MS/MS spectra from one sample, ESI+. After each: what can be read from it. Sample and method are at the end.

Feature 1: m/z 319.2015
MAIN PEAKS, over 10%: [73.065 [C4H9O+] 151.075 [C9H11O2+ loss of C9H16N2O] 152.078 160.075 [C10H10NO+ loss of C8H17NO2] 197.083 200.107 [C13H14NO+ loss of C5H13NO2] 202.122 [C13H16NO+ loss of C5H11NO2] 212.107 229.133 [C14H17N2O+ loss of C4H10O2] 290.174 [C17H24NO3+ loss of CH3N] 302.174 [C18H24NO3+ loss of NH3] 319.201 [precursor]]
OTHER PEAKS, up to 10%: [58.060 69.968 91.054 [C7H7+] 94.925 94.929 112.896 119.049 [C8H7O+] 120.052 138.938 146.060 [C9H8NO+ loss of C9H19NO2] 183.068 184.075 185.082 186.091 [C12H12NO+ loss of C6H15NO2] 196.075 214.122 [C14H16NO+ loss of C4H11NO2]]
Call: Likely formula C18H26N2O3 ([M+H]+, ion C18H27N2O3+). RT = 1.3 min

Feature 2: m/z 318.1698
MAIN PEAKS, over 10%: [91.054 [C7H7+] 119.049 [C8H7O+ loss of C10H17NO3] 151.075 [C9H11O2+ loss of C9H13NO2] 318.169 [precursor]]
OTHER PEAKS, up to 10%: [95.049 [C6H7O+] 136.052 137.059 168.102 180.102]
Call: Composition C18H24NO4+; not identified further. Class: Phenols. RT = 1.3 min

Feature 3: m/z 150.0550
MAIN PEAKS, over 10%: [94.065 [C6H8N+ loss of C2O2] 122.060 [C7H8NO+ loss of CO] 150.055 [precursor]]
OTHER PEAKS, up to 10%: [59.937 67.054 92.928 93.057 95.049 96.044 97.034 103.071 107.036]
Call: Composition C8H8NO2+; not identified further. RT = 0.9 min

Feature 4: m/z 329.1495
MAIN PEAKS, over 10%: [112.896 241.085 [C15H13O3+ loss of C3H8N2O] 253.086 [C16H13O3+ loss of C2H8N2O] 255.101 [C16H15O3+ loss of C2H6N2O] 269.080 [C16H13O4+ loss of C2H8N2] 270.112 [C16H16NO3+ loss of C2H5NO] 281.080 286.106 298.107 [C17H16NO4+ loss of CH5N] 312.122 [C18H18NO4+ loss of NH3] 329.149 [precursor]]
OTHER PEAKS, up to 10%: [109.052 [C6H7NO+•] 165.069 [C13H9+ loss of C5H12N2O4] 179.085 [C14H11+ loss of C4H10N2O4] 181.065 [C13H9O+ loss of C5H12N2O3] 182.072 [C13H10O+•] 195.080 [C14H11O+ loss of C4H10N2O3] 197.095 [C14H13O+ loss of C4H8N2O3] 199.112 [C14H15O+ loss of C4H6N2O3] 213.054 [C13H9O3+ loss of C5H12N2O] 213.090 [C14H13O2+ loss of C4H8N2O2] 225.091 [C15H13O2+ loss of C3H8N2O2] 227.106 [C15H15O2+ loss of C3H6N2O2] 243.101 [C15H15O3+ loss of C3H6N2O] 252.101 [C16H14NO2+ loss of C2H7NO2] 254.080 268.096 [C16H14NO3+ loss of C2H7NO] 284.127 [C17H18NO3+ loss of CH3NO]]
Call: Likely formula C18H20N2O4 ([M+H]+, ion C18H21N2O4+). RT = 1.7 min

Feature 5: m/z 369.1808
MAIN PEAKS, over 10%: [91.054 [C7H7+] 119.049 [C8H7O+] 151.075 [C9H11O2+] 219.112 [C12H15N2O2+ loss of C9H10O2] 369.180 [precursor]]
OTHER PEAKS, up to 10%: [69.045 [C3H5N2+] 79.948 95.049 [C6H7O+] 112.896 134.820 203.215 212.081 233.904 236.831 327.134]
Call: Composition C21H25N2O4+; not identified further. Class: Phenols. RT = 1.6 min

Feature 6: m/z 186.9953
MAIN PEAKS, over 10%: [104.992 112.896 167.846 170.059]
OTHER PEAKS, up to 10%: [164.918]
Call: No confident match or formula. RT = 1.4 min

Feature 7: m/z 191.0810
MAIN PEAKS, over 10%: [145.076 [C9H9N2+ loss of CH2O2] 162.055 [C9H8NO2+ loss of CH3N] 173.071 [C10H9N2O+ loss of H2O] 191.081 [precursor]]
OTHER PEAKS, up to 10%: [50.967 117.057 118.065 [C8H8N+ loss of C2H3NO2]]
Call: Composition C10H11N2O2+; not identified further. RT = 1.5 min

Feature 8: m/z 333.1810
MAIN PEAKS, over 10%: [73.065 [C4H9O+] 160.075 [C10H10NO+ loss of C8H15NO3] 184.075 [C12H10NO+ loss of C6H15NO3] 186.091 [C12H12NO+ loss of C6H13NO3] 198.091 [C13H12NO+ loss of C5H13NO3] 214.086 [C13H12NO2+ loss of C5H13NO2] 232.096 [C13H14NO3+ loss of C5H11NO] 244.096 [C14H14NO3+ loss of C4H11NO] 304.154 [C17H22NO4+ loss of CH3N] 316.154 [C18H22NO4+ loss of NH3] 333.180 [precursor]]
OTHER PEAKS, up to 10%: [132.081 143.070 146.060 156.081 159.080 171.067 172.075 183.067 185.083 200.107 216.102 [C13H14NO2+ loss of C5H11NO2] 226.085 243.112 261.122 272.128 291.990 304.175]
Call: Likely formula C18H24N2O4 ([M+H]+, ion C18H25N2O4+). RT = 0.8 min

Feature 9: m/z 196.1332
MAIN PEAKS, over 10%: [91.054 [C7H7+ loss of C4H11NO2] 119.049 [C8H7O+ loss of C3H11NO] 151.075 [C9H11O2+ loss of C2H7N]]
OTHER PEAKS, up to 10%: [95.049 [C6H7O+ loss of C5H11NO] 136.052 137.060 160.076 196.133 [precursor]]
Call: Composition C11H18NO2+; not identified further. RT = 1.8 min

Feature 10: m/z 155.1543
MAIN PEAKS, over 10%: [73.076 [C3H9N2+ loss of C6H10] 114.091 155.154 [precursor]]
OTHER PEAKS, up to 10%: [61.889 74.983 83.086 [C6H11+ loss of C3H8N2] 102.072 108.971 126.841]
Call: Composition C9H19N2+; not identified further. Class: Organonitrogen compounds. RT = 1.7 min.
Chance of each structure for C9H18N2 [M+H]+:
N'-cyclohexyl-N,N-dimethylmethanimidamide, CN(C)C=NC1CCCCC1 0.14
N'-cyclohexylpropanimidamide, CCC(N)=NC1CCCCC1 0.11
N-cyclohexyl-N-methylethanimidamide, CC(=N)N(C)C1CCCCC1 0.03
something else 0.72

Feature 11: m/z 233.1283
MAIN PEAKS, over 10%: [148.039 [C8H6NO2+ loss of C5H11N] 148.075 [C9H10NO+ loss of C4H7NO] 176.070 [C10H10NO2+ loss of C3H7N] 233.128 [precursor]]
OTHER PEAKS, up to 10%: [114.893 130.065 [C9H8N+ loss of C4H9NO2] 134.124 158.060 [C10H8NO+ loss of C3H9NO] 191.081 [C10H11N2O2+ loss of C3H6]]
Call: Composition C13H17N2O2+; not identified further. RT = 1.7 min

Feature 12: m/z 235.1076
MAIN PEAKS, over 10%: [130.065 [C9H8N+ loss of C3H7NO3] 158.060 [C10H8NO+ loss of C2H7NO2] 176.070 [C10H10NO2+ loss of C2H5NO] 218.081 [C12H12NO3+ loss of NH3]]
OTHER PEAKS, up to 10%: [59.909 73.005 103.054 131.049 146.060 148.076 206.081]
Call: Likely formula C12H14N2O3 ([M+H]+, ion C12H15N2O3+). RT = 1.7 min

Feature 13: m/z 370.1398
MAIN PEAKS, over 10%: [113.060 [C6H9O2+] 141.054 [C7H9O3+] 213.065 [C12H9N2O2+ loss of C7H11NO3] 353.113 [C19H17N2O5+ loss of NH3]]
OTHER PEAKS, up to 10%: [71.049 81.033 [C5H5O+] 85.065 109.028 [C6H5O2+] 112.896 113.023 [C5H5O3+] 135.066 145.018 157.076 [C10H9N2+] 186.054 198.078 214.969 215.081 [C12H11N2O2+ loss of C7H9NO3] 301.781 352.128 370.138 [precursor]]
Call: Composition C19H20N3O5+; not identified further. RT = 1.5 min

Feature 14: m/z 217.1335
MAIN PEAKS, over 10%: [160.076 [C10H10NO+ loss of C3H7N] 173.083 [C11H11NO+•] 185.083 [C12H11NO+•] 188.107 [C12H14NO+ loss of CH3N] 200.107 [C13H14NO+ loss of NH3]]
OTHER PEAKS, up to 10%: [104.907 139.114 142.068 147.068 170.060 184.075]
Call: Likely formula C13H16N2O ([M+H]+, ion C13H17N2O+). RT = 1.6 min.
Chance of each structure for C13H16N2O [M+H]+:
1,1-dimethyl-2,3,4,9-tetrahydropyrido[3,4-b]indol-7-ol, CC1(C)NCCc2c1[nH]c1cc(O)ccc21 0.15
1-ethyl-2,3,4,9-tetrahydro-1H-pyrido[3,4-b]indol-6-ol, CCC1NCCc2c1[nH]c1ccc(O)cc21 0.06
1,1-dimethyl-2,3,4,9-tetrahydropyrido[3,4-b]indol-6-ol, CC1(C)NCCc2c1[nH]c1ccc(O)cc21 (in silico) 0.04
something else 0.75

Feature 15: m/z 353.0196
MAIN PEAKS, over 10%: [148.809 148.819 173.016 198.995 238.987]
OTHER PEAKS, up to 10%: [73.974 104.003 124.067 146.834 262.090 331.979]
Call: Unknown. RT = 1.2 min

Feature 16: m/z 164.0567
MAIN PEAKS, over 10%: [92.024 [C4H2N3+ loss of C2H4N2O] 119.035 [C5H3N4+ loss of CH3NO] 121.051 [C5H5N4+ loss of HNCO] 137.046 [C5H5N4O+ loss of HCN] 164.056 [precursor]]
OTHER PEAKS, up to 10%: [52.033 53.081 69.045 [C3H5N2+ loss of C3HN3O] 94.040 [C4H4N3+ loss of C2H2N2O] 96.056 [C4H6N3+ loss of C2N2O] 96.936 103.036 161.947]
Call: Pterin, C6H5N5O, [M+H]+, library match (level 2). SMILES c12nccnc1[nH]c(=N)nc2O. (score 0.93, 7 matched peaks). RT = 1.1 min

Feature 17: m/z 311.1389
MAIN PEAKS, over 10%: [262.086 [C17H12NO2+ loss of CH7NO] 264.065 279.088 [C17H13NO3+•] 294.112 [C18H16NO3+ loss of NH3]]
OTHER PEAKS, up to 10%: [180.080 208.075 219.067 220.076 223.099 234.091 [C16H12NO+ loss of C2H7NO2] 236.070 [C15H10NO2+ loss of C3H9NO] 251.094 282.108]
Call: Likely formula C18H18N2O3 ([M+H]+, ion C18H19N2O3+). RT = 1.6 min

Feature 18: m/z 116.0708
MAIN PEAKS, over 10%: [70.065 [C4H8N+ loss of CH2O2] 98.060 [C5H8NO+ loss of H2O] 99.068 116.071 [precursor]]
OTHER PEAKS, up to 10%: [51.067 64.966 84.044 [C4H6NO+ loss of CH4O] 103.001]
Call: Likely formula C5H9NO2 ([M+H]+, ion C5H10NO2+). RT = 1.1 min.
Chance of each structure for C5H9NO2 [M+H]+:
Proline, O=C(O)C1CCCN1 0.35
something else 0.65

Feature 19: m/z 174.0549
MAIN PEAKS, over 10%: [128.049 [C9H6N+ loss of CH2O2] 146.060 [C9H8NO+ loss of CO] 174.055 [precursor]]
OTHER PEAKS, up to 10%: [129.045 169.076]
Call: Likely formula C10H7NO2 ([M+H]+, ion C10H8NO2+). RT = 1.0 min.
Chance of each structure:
2-quinolinecarboxylic acid, O=C(O)c1ccc2ccccc2n1 as [M+H]+ 0.30
Quinoline-3-carboxylic acid, O=C(O)c1cnc2ccccc2c1 as [M+H]+ 0.09
(2-oxo-2,3-dihydro-1H-indol-3-yl)acetic acid, O=C(O)CC1C(O)=Nc2ccccc21 as [M+H-H2O]+ 0.03
something else 0.58

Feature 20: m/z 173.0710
MAIN PEAKS, over 10%: [118.065 [C8H8N+ loss of C2HNO] 146.060 [C9H8NO+ loss of HCN] 155.060 [C10H7N2+ loss of H2O] 156.068 [C10H8N2+•] 173.071 [precursor]]
OTHER PEAKS, up to 10%: [91.054 [C7H7+ loss of C3H2N2O] 92.050 110.060 114.892 117.057 [C8H7N+•] 128.049 [C9H6N+ loss of CH3NO] 129.044 129.057 145.052 [C9H7NO+•] 145.076 [C9H9N2+ loss of CO] 154.052 171.055]
Call: Composition C10H9N2O+; not identified further. RT = 1.2 min

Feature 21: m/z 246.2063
MAIN PEAKS, over 10%: [73.028 [C3H5O2+ loss of C10H23NO] 85.065 [C5H9O+ loss of C8H19NO2] 102.091 [C5H12NO+ loss of C8H16O2] 246.206 [precursor]]
OTHER PEAKS, up to 10%: [60.954 81.070 84.081 [C5H10N+ loss of C8H18O3] 94.929 100.076 103.075 112.112 123.117 [C9H15+ loss of C4H13NO3] 124.119 128.107 129.091 [C7H13O2+ loss of C6H15NO] 140.903]
Call: Composition C13H28NO3+; not identified further. RT = 1.2 min

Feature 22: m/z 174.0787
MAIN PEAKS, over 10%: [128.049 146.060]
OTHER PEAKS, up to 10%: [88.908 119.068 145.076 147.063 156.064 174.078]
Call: Unknown. RT = 1.7 min

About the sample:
Mass spectrometer: Thermo Fusion
Sample: run type: standard; material: metabolite standards; method: positive ion mode
Project: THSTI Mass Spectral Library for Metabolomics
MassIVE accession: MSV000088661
